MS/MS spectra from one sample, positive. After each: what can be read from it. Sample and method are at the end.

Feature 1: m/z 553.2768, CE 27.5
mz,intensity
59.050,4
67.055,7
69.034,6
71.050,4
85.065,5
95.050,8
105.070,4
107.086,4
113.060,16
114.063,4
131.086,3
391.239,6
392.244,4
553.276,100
Likely formula C30H42O8 ([M+Na]+, ion C30H42NaO8+).
Peaks:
  m/z 553.276 C30H42NaO8+ precursor
  m/z 131.086 C10H11+
  m/z 113.060 C6H9O2+
  m/z 107.086 C8H11+
  m/z 105.070 C8H9+
  m/z 95.050 C6H7O+
  m/z 85.065 C5H9O+
  m/z 71.050 C4H7O+
  m/z 69.034 C4H5O+
  m/z 67.055 C5H7+
  m/z 59.050 C3H7O+

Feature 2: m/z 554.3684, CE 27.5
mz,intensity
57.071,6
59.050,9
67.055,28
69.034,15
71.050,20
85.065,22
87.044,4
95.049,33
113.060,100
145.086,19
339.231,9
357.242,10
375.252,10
Likely formula C30H48O8 ([M+NH4]+, ion C30H52NO8+).
Peaks:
  m/z 145.086 C7H13O3+
  m/z 113.060 C6H9O2+
  m/z 95.049 C6H7O+
  m/z 87.044 C4H7O2+
  m/z 85.065 C5H9O+
  m/z 71.050 C4H7O+
  m/z 69.034 C4H5O+
  m/z 67.055 C5H7+
  m/z 59.050 C3H7O+
  m/z 57.071 C4H9+

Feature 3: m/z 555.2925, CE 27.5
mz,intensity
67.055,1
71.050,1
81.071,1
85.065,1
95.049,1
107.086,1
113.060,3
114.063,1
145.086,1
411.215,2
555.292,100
Likely formula C30H44O8 ([M+Na]+, ion C30H44NaO8+).
Peaks:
  m/z 555.292 C30H44NaO8+ precursor
  m/z 411.215 C23H32NaO5+
  m/z 145.086 C7H13O3+
  m/z 113.060 C6H9O2+
  m/z 107.086 C8H11+
  m/z 95.049 C6H7O+
  m/z 85.065 C5H9O+
  m/z 81.071 C6H9+
  m/z 71.050 C4H7O+
  m/z 67.055 C5H7+
Chance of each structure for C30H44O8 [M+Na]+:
  COC1CC(OC2CCC3(C)C(C2)CC2OC24C3CCC2(C)C(C3=CC(=O)OC3)CCC24O)OC(C)C1O 31%
  COC1CC(OC2CCC3(C=O)C(CCC4C3CCC3(C)C(C5=CC(=O)OC5)CCC43O)C2)OC(C)C1O 7%
  COC1CC(OC2CC3CCC4C(CCC5(C)C(C6=CC(=O)OC6)=CCC45O)C3(C)CC2O)OC(C)C1O 7%
  COC1CC(OC2CCC3(C)C(C2)C(O)CC24CCC(C5=CC(=O)OC5)C(C)(CCC23)C4=O)OC(C)C1O 4%
  something else 51%

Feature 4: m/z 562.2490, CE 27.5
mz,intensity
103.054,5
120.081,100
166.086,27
Precursor ion composition C25H40NO13+; no structure assigned.
Peaks:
  m/z 166.086 C9H12NO2+
  m/z 103.054 C8H7+

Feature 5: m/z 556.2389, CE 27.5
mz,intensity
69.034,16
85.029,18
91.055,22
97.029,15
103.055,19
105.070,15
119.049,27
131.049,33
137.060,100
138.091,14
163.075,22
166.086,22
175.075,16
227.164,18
Ion formula C26H38NO12+; adduct and structure open.
Peaks:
  m/z 227.164 C13H23O3+
  m/z 175.075 C11H11O2+
  m/z 166.086 C9H12NO2+
  m/z 163.075 C10H11O2+
  m/z 137.060 C8H9O2+
  m/z 131.049 C9H7O+
  m/z 119.049 C8H7O+
  m/z 105.070 C8H9+
  m/z 103.055 C8H7+
  m/z 97.029 C5H5O2+
  m/z 91.055 C7H7+
  m/z 85.029 C4H5O2+
  m/z 69.034 C4H5O+

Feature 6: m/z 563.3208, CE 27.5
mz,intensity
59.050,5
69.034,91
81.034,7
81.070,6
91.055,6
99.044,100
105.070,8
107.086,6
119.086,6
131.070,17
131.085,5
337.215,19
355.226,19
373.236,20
Likely formula C31H46O9 ([M+H]+, ion C31H47O9+).
Peaks:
  m/z 373.236 C23H33O4+
  m/z 355.226 C23H31O3+
  m/z 337.215 C23H29O2+
  m/z 131.085 C10H11+
  m/z 131.070 C6H11O3+
  m/z 119.086 C9H11+
  m/z 107.086 C8H11+
  m/z 105.070 C8H9+
  m/z 99.044 C5H7O2+
  m/z 91.055 C7H7+
  m/z 81.070 C6H9+
  m/z 81.034 C5H5O+
  m/z 69.034 C4H5O+
  m/z 59.050 C3H7O+
Chance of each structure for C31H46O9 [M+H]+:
  COC1CC(OC2CCC3(C)C(CCC4C3CCC3(C)C(C5=CC(=O)OC5)C(OC(C)=O)CC43O)C2)OCC1O 30%
  oleandrigenin monodigitoxoside, CC(=O)OC1CC2(O)C3CCC4CC(OC5CC(O)C(O)C(C)O5)CCC4(C)C3CCC2(C)C1C1=CC(=O)OC1 8%
  COC1CCOC(OC2CCC3(C)C(CCC4C3CCC3(C)C(C5=CC(=O)OC5)C(OC(C)=O)CC43O)C2)C1O (in silico) 5%
  something else 57%

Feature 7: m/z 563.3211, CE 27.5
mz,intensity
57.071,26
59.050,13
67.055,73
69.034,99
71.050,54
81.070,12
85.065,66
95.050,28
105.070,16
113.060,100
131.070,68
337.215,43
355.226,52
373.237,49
Likely formula C31H46O9 ([M+H]+, ion C31H47O9+). Likely class: Steroids and steroid derivatives.
Peaks:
  m/z 373.237 C23H33O4+
  m/z 355.226 C23H31O3+
  m/z 131.070 C6H11O3+
  m/z 113.060 C6H9O2+
  m/z 105.070 C8H9+
  m/z 95.050 C6H7O+
  m/z 85.065 C5H9O+
  m/z 81.070 C6H9+
  m/z 71.050 C4H7O+
  m/z 69.034 C4H5O+
  m/z 67.055 C5H7+
  m/z 59.050 C3H7O+
  m/z 57.071 C4H9+
Chance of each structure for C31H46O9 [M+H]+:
  oleandrigenin monodigitoxoside, CC(=O)OC1CC2(O)C3CCC4CC(OC5CC(O)C(O)C(C)O5)CCC4(C)C3CCC2(C)C1C1=CC(=O)OC1 16%
  CC(=O)OC1CC2(O)C3CCC4CC(OCC5CC(O)C(O)CO5)CCC4(C)C3CCC2(C)C1C1=CC(=O)OC1 7%
  something else 77%

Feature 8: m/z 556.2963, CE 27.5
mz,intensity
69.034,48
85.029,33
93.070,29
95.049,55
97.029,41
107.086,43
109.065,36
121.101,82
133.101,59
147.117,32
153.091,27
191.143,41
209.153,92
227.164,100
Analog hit: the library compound | CC(C=CC1(O)C(C)CC(=O)CC1(C)C)OC1OC(COC2OCC(O)C(O)C2O)C(O)C(O)C1O | [M+NH4]+ | delta +18.0106 | +H2O. That gives C24H46NO13+. The scaffold is a hypothesis.
Peaks:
  m/z 227.164 C13H23O3+
  m/z 209.153 C13H21O2+
  m/z 191.143 C13H19O+
  m/z 153.091 C9H13O2+
  m/z 147.117 C11H15+
  m/z 133.101 C10H13+
  m/z 121.101 C9H13+
  m/z 109.065 C7H9O+
  m/z 107.086 C8H11+
  m/z 97.029 C5H5O2+
  m/z 95.049 C6H7O+
  m/z 93.070 C7H9+
  m/z 85.029 C4H5O2+
  m/z 69.034 C4H5O+

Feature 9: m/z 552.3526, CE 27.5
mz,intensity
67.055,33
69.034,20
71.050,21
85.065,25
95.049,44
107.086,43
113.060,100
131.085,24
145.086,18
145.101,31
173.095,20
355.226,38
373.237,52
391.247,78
Likely formula C30H46O8 ([M+NH4]+, ion C30H50NO8+).
Peaks:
  m/z 391.247 C23H35O5+
  m/z 373.237 C23H33O4+
  m/z 173.095 C12H13O+
  m/z 145.101 C11H13+
  m/z 145.086 C7H13O3+
  m/z 131.085 C10H11+
  m/z 113.060 C6H9O2+
  m/z 107.086 C8H11+
  m/z 95.049 C6H7O+
  m/z 85.065 C5H9O+
  m/z 71.050 C4H7O+
  m/z 69.034 C4H5O+
  m/z 67.055 C5H7+

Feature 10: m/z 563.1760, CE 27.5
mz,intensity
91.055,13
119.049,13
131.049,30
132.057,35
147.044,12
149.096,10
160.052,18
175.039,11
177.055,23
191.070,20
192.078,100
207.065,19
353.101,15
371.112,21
Likely formula C27H30O13 ([M+H]+, ion C27H31O13+).
Peaks:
  m/z 371.112 C20H19O7+
  m/z 353.101 C20H17O6+
  m/z 207.065 C11H11O4+
  m/z 192.078 C11H12O3+•
  m/z 191.070 C11H11O3+
  m/z 177.055 C10H9O3+
  m/z 175.039 C10H7O3+
  m/z 160.052 C10H8O2+•
  m/z 149.096 C10H13O+
  m/z 147.044 C9H7O2+
  m/z 132.057 C9H8O+•
  m/z 131.049 C9H7O+
  m/z 119.049 C8H7O+
  m/z 91.055 C7H7+

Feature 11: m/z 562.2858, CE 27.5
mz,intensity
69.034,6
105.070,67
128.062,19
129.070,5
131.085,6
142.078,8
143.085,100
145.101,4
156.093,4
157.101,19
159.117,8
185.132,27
Likely formula C26H40O12 ([M+NH4]+, ion C26H44NO12+).
Peaks:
  m/z 185.132 C14H17+
  m/z 159.117 C12H15+
  m/z 157.101 C12H13+
  m/z 145.101 C11H13+
  m/z 143.085 C11H11+
  m/z 131.085 C10H11+
  m/z 129.070 C10H9+
  m/z 128.062 C10H8+•
  m/z 105.070 C8H9+
  m/z 69.034 C4H5O+
Chance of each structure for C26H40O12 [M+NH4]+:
  CC1=CCCC(COC2OC(COC3OCC(O)(CO)C3O)C(O)C(O)C2O)=CC2OC(=O)C(C)C2CC1 13%
  something else 87%

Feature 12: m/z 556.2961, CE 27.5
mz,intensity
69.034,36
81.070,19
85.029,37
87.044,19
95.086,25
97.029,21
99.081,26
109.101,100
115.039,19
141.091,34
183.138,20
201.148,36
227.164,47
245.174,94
Likely formula C24H42O13 ([M+NH4]+, ion C24H46NO13+).
Peaks:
  m/z 245.174 C13H25O4+
  m/z 227.164 C13H23O3+
  m/z 201.148 C11H21O3+
  m/z 183.138 C11H19O2+
  m/z 141.091 C8H13O2+
  m/z 115.039 C5H7O3+
  m/z 109.101 C8H13+
  m/z 99.081 C6H11O+
  m/z 97.029 C5H5O2+
  m/z 95.086 C7H11+
  m/z 87.044 C4H7O2+
  m/z 85.029 C4H5O2+
  m/z 81.070 C6H9+
  m/z 69.034 C4H5O+

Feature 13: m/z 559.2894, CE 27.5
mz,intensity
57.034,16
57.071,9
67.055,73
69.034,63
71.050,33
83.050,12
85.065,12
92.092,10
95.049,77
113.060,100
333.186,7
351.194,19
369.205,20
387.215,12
Ion formula C31H43O9+; adduct and structure open.
Peaks:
  m/z 333.186 C23H25O2+
  m/z 113.060 C6H9O2+
  m/z 95.049 C6H7O+
  m/z 85.065 C5H9O+
  m/z 83.050 C5H7O+
  m/z 71.050 C4H7O+
  m/z 69.034 C4H5O+
  m/z 67.055 C5H7+
  m/z 57.071 C4H9+
  m/z 57.034 C3H5O+

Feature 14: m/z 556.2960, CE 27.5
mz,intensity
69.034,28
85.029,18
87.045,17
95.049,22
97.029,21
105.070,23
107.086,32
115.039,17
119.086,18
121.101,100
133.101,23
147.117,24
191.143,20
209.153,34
Likely formula C24H42O13 ([M+NH4]+, ion C24H46NO13+).
Peaks:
  m/z 209.153 C13H21O2+
  m/z 191.143 C13H19O+
  m/z 147.117 C11H15+
  m/z 133.101 C10H13+
  m/z 121.101 C9H13+
  m/z 119.086 C9H11+
  m/z 115.039 C5H7O3+
  m/z 107.086 C8H11+
  m/z 105.070 C8H9+
  m/z 97.029 C5H5O2+
  m/z 95.049 C6H7O+
  m/z 87.045 C4H7O2+
  m/z 85.029 C4H5O2+
  m/z 69.034 C4H5O+

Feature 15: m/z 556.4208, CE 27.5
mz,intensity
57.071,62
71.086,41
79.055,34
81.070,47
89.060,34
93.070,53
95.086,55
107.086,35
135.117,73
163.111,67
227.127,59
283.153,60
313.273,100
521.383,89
Likely formula C31H54O7 ([M+NH4]+, ion C31H58NO7+). Likely class: Glycerolipids.
Peaks:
  m/z 521.383 C31H53O6+ (H2O + NH3 lost)
  m/z 313.273 C19H37O3+
  m/z 283.153 C15H23O5+
  m/z 227.127 C12H19O4+
  m/z 163.111 C11H15O+
  m/z 135.117 C10H15+
  m/z 107.086 C8H11+
  m/z 95.086 C7H11+
  m/z 93.070 C7H9+
  m/z 81.070 C6H9+
  m/z 79.055 C6H7+
  m/z 71.086 C5H11+
  m/z 57.071 C4H9+

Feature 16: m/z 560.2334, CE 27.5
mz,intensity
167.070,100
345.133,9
Likely formula C25H34O13 ([M+NH4]+, ion C25H38NO13+).
Peaks:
  m/z 167.070 C9H11O3+

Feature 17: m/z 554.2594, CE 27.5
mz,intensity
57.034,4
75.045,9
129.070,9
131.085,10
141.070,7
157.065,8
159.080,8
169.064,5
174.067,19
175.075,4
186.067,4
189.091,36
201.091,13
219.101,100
Likely formula C27H36O11 ([M+NH4]+, ion C27H40NO11+). Likely class: Lignan glycosides.
Peaks:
  m/z 219.101 C13H15O3+
  m/z 201.091 C13H13O2+
  m/z 189.091 C12H13O2+
  m/z 175.075 C11H11O2+
  m/z 174.067 C11H10O2+•
  m/z 169.064 C12H9O+
  m/z 159.080 C11H11O+
  m/z 157.065 C11H9O+
  m/z 141.070 C11H9+
  m/z 131.085 C10H11+
  m/z 129.070 C10H9+
  m/z 75.045 C3H7O2+
  m/z 57.034 C3H5O+
Chance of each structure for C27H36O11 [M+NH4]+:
  COc1cc2c(cc1O)C(c1cc(OC)c(O)c(OC)c1)C(COC1OC(C)C(O)C(O)C1O)C(CO)C2 27%
  COc1cc2c(cc1O)C(c1cc(OC)c(O)c(OC)c1)C(CO)C(COC1OC(C)C(O)C(O)C1O)C2 (in silico) 8%
  something else 65%

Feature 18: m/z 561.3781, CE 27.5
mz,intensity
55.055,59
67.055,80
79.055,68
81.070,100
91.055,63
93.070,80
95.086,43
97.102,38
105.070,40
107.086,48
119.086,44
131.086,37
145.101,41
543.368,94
Ion formula C33H53O7+; adduct and structure open.
Peaks:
  m/z 543.368 C33H51O6+ (H2O lost)
  m/z 145.101 C11H13+
  m/z 131.086 C10H11+
  m/z 119.086 C9H11+
  m/z 107.086 C8H11+
  m/z 105.070 C8H9+
  m/z 97.102 C7H13+
  m/z 95.086 C7H11+
  m/z 93.070 C7H9+
  m/z 91.055 C7H7+
  m/z 81.070 C6H9+
  m/z 79.055 C6H7+
  m/z 67.055 C5H7+
  m/z 55.055 C4H7+

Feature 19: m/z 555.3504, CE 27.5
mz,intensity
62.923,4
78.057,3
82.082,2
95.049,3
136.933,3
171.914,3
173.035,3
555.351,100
Not annotated.

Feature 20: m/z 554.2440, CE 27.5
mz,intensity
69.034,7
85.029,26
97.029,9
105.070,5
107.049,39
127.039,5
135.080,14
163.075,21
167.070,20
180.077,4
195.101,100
Likely formula C23H36O14 ([M+NH4]+, ion C23H40NO14+).
Peaks:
  m/z 195.101 C11H15O3+
  m/z 167.070 C9H11O3+
  m/z 163.075 C10H11O2+
  m/z 135.080 C9H11O+
  m/z 127.039 C6H7O3+
  m/z 107.049 C7H7O+
  m/z 105.070 C8H9+
  m/z 97.029 C5H5O2+
  m/z 85.029 C4H5O2+
  m/z 69.034 C4H5O+
Chance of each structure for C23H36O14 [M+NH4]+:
  COc1cc(CC(C)OC2OC(CO)C(O)C(O)C2O)cc(OC)c1OC1OC(CO)C(O)C(O)C1O 15%
  COc1cc(CC(C)O)cc(OC)c1OC1OC(COC2OC(CO)C(O)C(O)C2O)C(O)C(O)C1O (in silico) 7%
  CCC(O)c1cc(OC)c(OC2OC(COC3OC(CO)C(O)C(O)C3O)C(O)C(O)C2O)c(OC)c1 (in silico) 4%
  something else 74%

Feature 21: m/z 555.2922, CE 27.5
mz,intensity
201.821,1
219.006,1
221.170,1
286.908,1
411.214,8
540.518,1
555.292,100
Ion formula C30H44NaO8+; adduct and structure open.
Peaks:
  m/z 555.292 C30H44NaO8+ precursor
  m/z 411.214 C23H32NaO5+

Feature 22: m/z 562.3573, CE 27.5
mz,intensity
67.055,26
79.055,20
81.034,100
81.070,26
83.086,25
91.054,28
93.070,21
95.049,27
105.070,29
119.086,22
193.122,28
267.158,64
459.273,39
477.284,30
Likely formula C28H48O10 ([M+NH4]+, ion C28H52NO10+).
Peaks:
  m/z 477.284 C27H41O7+ (CH11NO3 lost)
  m/z 459.273 C27H39O6+
  m/z 193.122 C12H17O2+
  m/z 119.086 C9H11+
  m/z 105.070 C8H9+
  m/z 95.049 C6H7O+
  m/z 93.070 C7H9+
  m/z 91.054 C7H7+
  m/z 83.086 C6H11+
  m/z 81.070 C6H9+
  m/z 81.034 C5H5O+
  m/z 79.055 C6H7+
  m/z 67.055 C5H7+

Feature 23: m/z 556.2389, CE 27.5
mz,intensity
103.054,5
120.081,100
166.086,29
Formula only (level 4): ion C26H38NO12+; adduct uncertain.
Peaks:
  m/z 166.086 C9H12NO2+
  m/z 103.054 C8H7+

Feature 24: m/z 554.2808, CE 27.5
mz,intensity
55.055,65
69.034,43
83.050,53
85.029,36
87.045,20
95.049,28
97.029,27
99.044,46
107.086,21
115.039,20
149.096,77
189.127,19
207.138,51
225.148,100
Likely formula C24H40O13 ([M+NH4]+, ion C24H44NO13+).
Peaks:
  m/z 225.148 C13H21O3+
  m/z 207.138 C13H19O2+
  m/z 189.127 C13H17O+
  m/z 149.096 C10H13O+
  m/z 115.039 C5H7O3+
  m/z 107.086 C8H11+
  m/z 99.044 C5H7O2+
  m/z 97.029 C5H5O2+
  m/z 95.049 C6H7O+
  m/z 87.045 C4H7O2+
  m/z 85.029 C4H5O2+
  m/z 83.050 C5H7O+
  m/z 69.034 C4H5O+
  m/z 55.055 C4H7+

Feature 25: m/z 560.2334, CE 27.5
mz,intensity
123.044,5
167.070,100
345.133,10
Likely formula C25H34O13 ([M+NH4]+, ion C25H38NO13+).
Peaks:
  m/z 167.070 C9H11O3+
  m/z 123.044 C7H7O2+

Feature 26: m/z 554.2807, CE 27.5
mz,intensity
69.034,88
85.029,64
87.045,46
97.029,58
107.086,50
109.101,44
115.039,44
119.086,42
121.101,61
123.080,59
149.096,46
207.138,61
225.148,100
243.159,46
Likely formula C24H40O13 ([M+NH4]+, ion C24H44NO13+).
Peaks:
  m/z 243.159 C13H23O4+
  m/z 225.148 C13H21O3+
  m/z 207.138 C13H19O2+
  m/z 149.096 C10H13O+
  m/z 123.080 C8H11O+
  m/z 121.101 C9H13+
  m/z 119.086 C9H11+
  m/z 115.039 C5H7O3+
  m/z 109.101 C8H13+
  m/z 107.086 C8H11+
  m/z 97.029 C5H5O2+
  m/z 87.045 C4H7O2+
  m/z 85.029 C4H5O2+
  m/z 69.034 C4H5O+

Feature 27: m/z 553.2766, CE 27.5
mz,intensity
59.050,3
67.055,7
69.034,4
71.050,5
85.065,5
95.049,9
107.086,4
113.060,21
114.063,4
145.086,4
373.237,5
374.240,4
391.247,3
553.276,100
Likely formula C30H42O8 ([M+Na]+, ion C30H42NaO8+).
Peaks:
  m/z 553.276 C30H42NaO8+ precursor
  m/z 391.247 C23H35O5+
  m/z 373.237 C23H33O4+
  m/z 145.086 C7H13O3+
  m/z 113.060 C6H9O2+
  m/z 107.086 C8H11+
  m/z 95.049 C6H7O+
  m/z 85.065 C5H9O+
  m/z 71.050 C4H7O+
  m/z 69.034 C4H5O+
  m/z 67.055 C5H7+
  m/z 59.050 C3H7O+

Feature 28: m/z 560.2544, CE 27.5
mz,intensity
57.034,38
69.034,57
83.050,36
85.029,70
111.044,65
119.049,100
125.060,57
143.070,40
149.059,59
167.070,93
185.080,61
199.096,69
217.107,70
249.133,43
Likely formula C22H38O15 ([M+NH4]+, ion C22H42NO15+).
Peaks:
  m/z 249.133 C11H21O6+
  m/z 217.107 C10H17O5+
  m/z 199.096 C10H15O4+
  m/z 185.080 C9H13O4+
  m/z 167.070 C9H11O3+
  m/z 149.059 C9H9O2+
  m/z 143.070 C7H11O3+
  m/z 125.060 C7H9O2+
  m/z 119.049 C8H7O+
  m/z 111.044 C6H7O2+
  m/z 85.029 C4H5O2+
  m/z 83.050 C5H7O+
  m/z 69.034 C4H5O+
  m/z 57.034 C3H5O+

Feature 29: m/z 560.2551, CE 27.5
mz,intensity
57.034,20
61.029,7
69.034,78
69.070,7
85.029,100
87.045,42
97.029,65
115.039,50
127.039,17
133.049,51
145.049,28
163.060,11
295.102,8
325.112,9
Likely formula C22H38O15 ([M+NH4]+, ion C22H42NO15+).
Peaks:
  m/z 325.112 C12H21O10+
  m/z 295.102 C11H19O9+
  m/z 163.060 C6H11O5+
  m/z 145.049 C6H9O4+
  m/z 133.049 C5H9O4+
  m/z 127.039 C6H7O3+
  m/z 115.039 C5H7O3+
  m/z 97.029 C5H5O2+
  m/z 87.045 C4H7O2+
  m/z 85.029 C4H5O2+
  m/z 69.070 C5H9+
  m/z 69.034 C4H5O+
  m/z 61.029 C2H5O2+
  m/z 57.034 C3H5O+

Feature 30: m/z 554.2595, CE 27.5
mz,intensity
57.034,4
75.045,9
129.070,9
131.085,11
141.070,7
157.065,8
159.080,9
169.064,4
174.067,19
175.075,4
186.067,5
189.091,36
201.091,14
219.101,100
Likely formula C27H36O11 ([M+NH4]+, ion C27H40NO11+). Likely class: Lignan glycosides.
Peaks:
  m/z 219.101 C13H15O3+
  m/z 201.091 C13H13O2+
  m/z 189.091 C12H13O2+
  m/z 175.075 C11H11O2+
  m/z 174.067 C11H10O2+•
  m/z 169.064 C12H9O+
  m/z 159.080 C11H11O+
  m/z 157.065 C11H9O+
  m/z 141.070 C11H9+
  m/z 131.085 C10H11+
  m/z 129.070 C10H9+
  m/z 75.045 C3H7O2+
  m/z 57.034 C3H5O+
Chance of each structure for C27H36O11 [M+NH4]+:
  COc1cc2c(cc1O)C(c1cc(OC)c(O)c(OC)c1)C(COC1OC(C)C(O)C(O)C1O)C(CO)C2 27%
  COc1cc2c(cc1O)C(c1cc(OC)c(O)c(OC)c1)C(CO)C(COC1OC(C)C(O)C(O)C1O)C2 (in silico) 8%
  something else 65%

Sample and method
Organism listed for the study: Crataegus pinnatifida
MS platform: Q Exactive
Title: Reference metabolome of Crataegus pinnatifida, several tissues, redundant spectra removed
